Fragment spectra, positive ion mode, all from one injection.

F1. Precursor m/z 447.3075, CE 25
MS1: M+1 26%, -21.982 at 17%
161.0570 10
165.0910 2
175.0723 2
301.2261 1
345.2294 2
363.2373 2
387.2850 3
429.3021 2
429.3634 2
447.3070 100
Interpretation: Unassigned. RT 4.1 min.

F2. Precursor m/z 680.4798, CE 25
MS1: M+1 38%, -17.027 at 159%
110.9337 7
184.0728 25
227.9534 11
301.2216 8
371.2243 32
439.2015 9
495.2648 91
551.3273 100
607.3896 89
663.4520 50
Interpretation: Composition C42H67NO4P+; not identified further. Class: Organic phosphoric acids and derivatives. RT 4.1 min.

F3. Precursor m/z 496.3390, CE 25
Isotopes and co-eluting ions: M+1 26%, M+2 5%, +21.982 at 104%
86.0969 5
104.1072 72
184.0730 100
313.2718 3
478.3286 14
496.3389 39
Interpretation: lysophosphatidylcholine; LPC 16:0; C24H50NO7P; [M+H]+. Branching and the place of the chain on the backbone are not determined. RT 4.1 min.

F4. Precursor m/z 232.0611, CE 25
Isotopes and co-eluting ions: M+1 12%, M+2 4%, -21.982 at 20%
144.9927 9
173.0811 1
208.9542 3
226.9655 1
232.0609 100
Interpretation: [M+Na]+ of C7H15NO4S: 3[N-Morpholino]propane sulfonic acid, O=S(=O)(O)CCCN1CCOCC1. RT 4.1 min.
Chance of each structure for C7H15NO4S [M+Na]+: 3[N-Morpholino]propane sulfonic acid, O=S(=O)(O)CCCN1CCOCC1: 93%; something else: 7%

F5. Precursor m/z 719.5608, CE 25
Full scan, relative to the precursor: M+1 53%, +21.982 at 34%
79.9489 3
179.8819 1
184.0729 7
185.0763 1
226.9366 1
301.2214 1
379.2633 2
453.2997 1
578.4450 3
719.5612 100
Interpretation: Unknown. RT 4.1 min.

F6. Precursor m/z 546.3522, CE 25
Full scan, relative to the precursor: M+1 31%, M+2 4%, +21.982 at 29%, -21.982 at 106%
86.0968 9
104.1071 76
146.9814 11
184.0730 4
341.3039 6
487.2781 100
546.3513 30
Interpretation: [M+Na]+ of LPC 18:0, C26H54NO7P; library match, given at the level the spectrum supports. Compound class: lysophosphatidylcholine. RT 4.2 min.

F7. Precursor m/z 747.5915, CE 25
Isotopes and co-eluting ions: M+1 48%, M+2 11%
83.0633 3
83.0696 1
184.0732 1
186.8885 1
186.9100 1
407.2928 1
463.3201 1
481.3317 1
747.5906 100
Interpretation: No annotation. RT 4.2 min.

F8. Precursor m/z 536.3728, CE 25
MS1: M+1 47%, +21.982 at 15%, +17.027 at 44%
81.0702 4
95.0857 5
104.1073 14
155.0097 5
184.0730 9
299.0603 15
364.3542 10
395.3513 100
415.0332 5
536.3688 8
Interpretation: Composition C27H55NO7P+; not identified further. Class: Glycerophospholipids. RT 4.2 min.

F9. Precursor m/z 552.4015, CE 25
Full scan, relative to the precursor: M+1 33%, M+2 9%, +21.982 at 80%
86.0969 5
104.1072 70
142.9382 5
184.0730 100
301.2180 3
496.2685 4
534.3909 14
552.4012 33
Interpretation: [M+H]+ of LPC 20:0, C28H58NO7P (rule-based lipid annotation). The spectrum gives chain length, not branching or attachment site. RT 4.2 min.

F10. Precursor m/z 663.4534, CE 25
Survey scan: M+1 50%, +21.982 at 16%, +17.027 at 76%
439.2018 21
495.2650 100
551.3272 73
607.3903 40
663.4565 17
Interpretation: [M+H]+ of Tris(2,4-di-tert-butylphenyl)phosphate (C42H63O4P); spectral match. CC(C)(C)c1ccc(OP(=O)(Oc2ccc(C(C)(C)C)cc2C(C)(C)C)Oc2ccc(C(C)(C)C)cc2C(C)(C)C)c(C(C)(C)C)c1 A positional isomer or stereoisomer could give the same spectrum. Belongs to Organic phosphoric acids and derivatives. RT 4.2 min.

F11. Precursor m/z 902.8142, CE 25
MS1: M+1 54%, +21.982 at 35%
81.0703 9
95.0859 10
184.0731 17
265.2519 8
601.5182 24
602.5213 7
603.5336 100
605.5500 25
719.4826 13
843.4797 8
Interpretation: Level 3: TG 54:3 | C57H104O6 | [M+NH4]+. RT 4.2 min.

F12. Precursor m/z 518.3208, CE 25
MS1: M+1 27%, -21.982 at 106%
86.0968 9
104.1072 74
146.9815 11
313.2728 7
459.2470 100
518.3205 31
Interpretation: LPC 16:0, C24H50NO7P, [M+Na]+ (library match). Branching and the place of the chain on the backbone are not determined. Belongs to lysophosphatidylcholine. RT 4.2 min.

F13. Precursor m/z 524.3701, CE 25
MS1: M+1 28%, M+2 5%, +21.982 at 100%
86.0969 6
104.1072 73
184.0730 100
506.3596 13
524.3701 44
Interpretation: Level 3: LPC 18:0 | C26H54NO7P | [M+H]+. Branching and the place of the chain on the backbone are not determined. RT 4.2 min.

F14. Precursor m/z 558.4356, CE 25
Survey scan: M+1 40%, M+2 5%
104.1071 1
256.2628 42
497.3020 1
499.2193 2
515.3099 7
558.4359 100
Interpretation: Unknown. RT 4.2 min.

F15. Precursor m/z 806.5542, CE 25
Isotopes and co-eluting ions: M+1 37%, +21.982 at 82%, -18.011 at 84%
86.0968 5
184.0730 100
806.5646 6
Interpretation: Composition C42H81NO11P+; not identified further. Class: Glycerophospholipids. RT 4.2 min.

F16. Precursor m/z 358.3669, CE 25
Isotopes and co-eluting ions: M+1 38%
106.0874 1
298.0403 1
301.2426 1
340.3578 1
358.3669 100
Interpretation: Composition C22H48NO2+; not identified further. RT 4.2 min.
Chance of each structure for C22H44O2 [M+NH4]+: behenic-acid, CCCCCCCCCCCCCCCCCCCCCC(=O)O: 27%; something else: 73%

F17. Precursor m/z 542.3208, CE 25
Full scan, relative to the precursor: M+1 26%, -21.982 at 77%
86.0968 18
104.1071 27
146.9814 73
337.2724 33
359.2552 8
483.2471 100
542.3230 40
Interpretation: Likely formula C26H50NO7P ([M+Na]+, ion C26H50NNaO7P+). Class: Glycerophospholipids. RT 4.2 min.

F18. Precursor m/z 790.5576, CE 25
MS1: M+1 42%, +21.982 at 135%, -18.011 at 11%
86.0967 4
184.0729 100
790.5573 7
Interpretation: Likely formula C42H80NO10P ([M+H]+, ion C42H81NO10P+). Class: Glycerophospholipids. RT 4.2 min.

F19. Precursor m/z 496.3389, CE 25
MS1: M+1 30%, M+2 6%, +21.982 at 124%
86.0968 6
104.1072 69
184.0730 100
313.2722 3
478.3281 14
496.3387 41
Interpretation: Fragments are those of a lysophosphatidylcholine. Mass fits LPC 16:0, C24H50NO7P, as [M+H]+. The spectrum gives chain length, not branching or attachment site. RT 4.2 min.

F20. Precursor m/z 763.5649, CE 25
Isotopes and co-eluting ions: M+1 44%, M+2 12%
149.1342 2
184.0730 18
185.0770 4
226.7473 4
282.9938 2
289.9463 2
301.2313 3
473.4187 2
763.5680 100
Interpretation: No annotation. RT 4.2 min.

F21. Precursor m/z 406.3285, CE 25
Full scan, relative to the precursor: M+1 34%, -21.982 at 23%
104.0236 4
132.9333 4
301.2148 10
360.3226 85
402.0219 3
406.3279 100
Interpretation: Not annotated. RT 4.3 min.

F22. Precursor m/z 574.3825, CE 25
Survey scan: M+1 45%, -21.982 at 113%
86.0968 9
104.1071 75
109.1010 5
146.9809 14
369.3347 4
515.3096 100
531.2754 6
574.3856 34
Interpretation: Likely formula C28H58NO7P ([M+Na]+, ion C28H58NNaO7P+). Class: Glycerophospholipids. RT 4.3 min.

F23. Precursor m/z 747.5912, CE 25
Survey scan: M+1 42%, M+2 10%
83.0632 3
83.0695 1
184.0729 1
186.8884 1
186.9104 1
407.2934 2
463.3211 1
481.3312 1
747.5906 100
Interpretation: Unknown. RT 4.3 min.

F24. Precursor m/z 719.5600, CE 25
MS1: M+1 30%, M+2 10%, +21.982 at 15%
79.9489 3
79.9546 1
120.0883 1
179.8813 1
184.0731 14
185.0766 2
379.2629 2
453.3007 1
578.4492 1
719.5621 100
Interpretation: No confident match or formula. RT 4.3 min.

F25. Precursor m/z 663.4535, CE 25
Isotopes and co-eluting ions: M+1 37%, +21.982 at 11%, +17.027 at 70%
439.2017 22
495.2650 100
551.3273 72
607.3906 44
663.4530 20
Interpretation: Putatively Tris(2,4-di-tert-butylphenyl)phosphate (C42H63O4P, [M+H]+): CC(C)(C)c1ccc(OP(=O)(Oc2ccc(C(C)(C)C)cc2C(C)(C)C)Oc2ccc(C(C)(C)C)cc2C(C)(C)C)c(C(C)(C)C)c1. (Organic acids and derivatives > Organic phosphoric acids and derivatives). RT 4.3 min.

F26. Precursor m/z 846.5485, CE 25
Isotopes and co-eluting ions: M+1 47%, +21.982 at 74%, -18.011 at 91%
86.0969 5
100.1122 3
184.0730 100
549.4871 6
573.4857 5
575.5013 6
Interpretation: Unknown. RT 4.3 min.

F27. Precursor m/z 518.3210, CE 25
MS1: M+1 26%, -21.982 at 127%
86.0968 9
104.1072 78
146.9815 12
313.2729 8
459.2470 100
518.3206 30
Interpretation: [M+Na]+ of LPC 16:0, C24H50NO7P; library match, given at the level the spectrum supports. Class: lysophosphatidylcholine. RT 4.3 min.

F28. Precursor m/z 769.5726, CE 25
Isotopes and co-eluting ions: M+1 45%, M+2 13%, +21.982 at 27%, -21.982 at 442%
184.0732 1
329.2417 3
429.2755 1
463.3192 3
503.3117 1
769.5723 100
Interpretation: No annotation. RT 4.3 min.

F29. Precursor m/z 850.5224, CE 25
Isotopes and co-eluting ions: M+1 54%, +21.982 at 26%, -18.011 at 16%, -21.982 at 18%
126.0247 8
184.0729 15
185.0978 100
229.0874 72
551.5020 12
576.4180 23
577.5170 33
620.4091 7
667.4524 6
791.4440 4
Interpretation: Not annotated. RT 4.3 min.

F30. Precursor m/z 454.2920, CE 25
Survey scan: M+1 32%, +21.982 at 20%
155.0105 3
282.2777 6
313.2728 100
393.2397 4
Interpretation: Lipid: LPE 16:0 (C21H44NO7P, [M+H]+). RT 4.3 min.

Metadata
Instrument: Thermo Q Exactive Plus Orbitrap
Method: positive mode, reversed phase C18
Run type: pooled QC
Sample metadata: material: Liver; chromatography: Reversed phase; ACQUITY UPLC CSH C18 (100 x 2.1mm,1.7um)
Project: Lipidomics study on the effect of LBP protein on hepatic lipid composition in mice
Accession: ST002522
